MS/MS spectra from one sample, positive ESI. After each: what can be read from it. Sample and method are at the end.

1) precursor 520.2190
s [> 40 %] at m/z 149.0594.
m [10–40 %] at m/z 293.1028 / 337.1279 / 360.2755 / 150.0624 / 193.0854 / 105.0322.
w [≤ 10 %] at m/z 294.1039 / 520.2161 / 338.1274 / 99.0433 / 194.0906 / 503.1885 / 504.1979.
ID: Composition C26H34NO10+; not identified further. Elutes at 338 s.
Peaks:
520.2161 = C26H34NO10+ (precursor)
337.1279 = C17H21O7+
293.1028 = C18H15NO3+•
193.0854 = C11H13O3+
149.0594 = C9H9O2+
105.0322 = C7H5O+
99.0433 = C5H7O2+

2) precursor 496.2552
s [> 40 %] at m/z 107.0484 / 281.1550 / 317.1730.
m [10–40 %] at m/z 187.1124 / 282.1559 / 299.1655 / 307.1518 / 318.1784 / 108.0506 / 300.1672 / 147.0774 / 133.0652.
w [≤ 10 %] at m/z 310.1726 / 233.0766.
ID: Composition C25H38NO9+; not identified further. Elutes at 194 s.
Peaks:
317.1730 = C19H25O4+
307.1518 = C17H23O5+
299.1655 = C22H21N+•
133.0652 = C9H9O+
107.0484 = C7H7O+

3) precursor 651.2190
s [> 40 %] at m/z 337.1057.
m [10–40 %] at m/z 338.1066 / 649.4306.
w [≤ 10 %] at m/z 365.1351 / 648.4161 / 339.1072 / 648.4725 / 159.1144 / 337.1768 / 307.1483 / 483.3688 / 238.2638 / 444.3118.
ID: Composition C36H36NaO10+; not identified further. Elutes at 425 s.
Peaks:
337.1057 = C20H17O5+

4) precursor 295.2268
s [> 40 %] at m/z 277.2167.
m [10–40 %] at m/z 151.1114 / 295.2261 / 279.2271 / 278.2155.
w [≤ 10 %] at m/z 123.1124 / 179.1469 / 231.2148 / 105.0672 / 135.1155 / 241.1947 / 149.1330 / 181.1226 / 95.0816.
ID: Composition C18H31O3+; not identified further. Elutes at 375 s.
Peaks:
295.2261 = C18H31O3+ (precursor)
277.2167 = C18H29O2+ (loss of H2O)
241.1947 = C18H25+ (loss of 3 H2O)
181.1226 = C11H17O2+
151.1114 = C10H15O+
135.1155 = C10H15+

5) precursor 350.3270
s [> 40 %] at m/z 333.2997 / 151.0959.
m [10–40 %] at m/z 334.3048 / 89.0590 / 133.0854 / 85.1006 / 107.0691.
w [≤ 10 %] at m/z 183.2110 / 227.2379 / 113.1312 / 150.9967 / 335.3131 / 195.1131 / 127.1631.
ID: Ion C19H44NO4+, likely [M+NH4]+ of C19H40O4; structure open. Elutes at 416 s.
Ranked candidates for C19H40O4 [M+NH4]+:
2-[2-(2-tridecoxyethoxy)ethoxy]ethanol, CCCCCCCCCCCCCOCCOCCOCCO, p=0.50
none of these, p=0.50
Peaks:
333.2997 = C19H41O4+ (loss of NH3)
183.2110 = C13H27+
151.0959 = C6H15O4+
107.0691 = C4H11O3+
85.1006 = C6H13+

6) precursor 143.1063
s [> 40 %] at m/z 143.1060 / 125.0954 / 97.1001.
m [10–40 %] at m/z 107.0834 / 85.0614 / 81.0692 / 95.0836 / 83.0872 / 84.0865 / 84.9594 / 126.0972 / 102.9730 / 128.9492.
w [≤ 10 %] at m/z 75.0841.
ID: Composition C8H15O2+; not identified further. Elutes at 205 s.
Peaks:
143.1060 = C8H15O2+ (precursor)
125.0954 = C8H13O+ (loss of H2O)
97.1001 = C7H13+ (loss of CH2O2)
81.0692 = C6H9+ (loss of C2H6O2)

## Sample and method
Organism or sample type: Homo sapiens
MS platform: maXis
Preparation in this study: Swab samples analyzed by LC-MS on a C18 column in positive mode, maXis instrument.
Material: skin swab, nose
Method: C18 column, positive mode, maXis
Dataset: Surferbiome London
MassIVE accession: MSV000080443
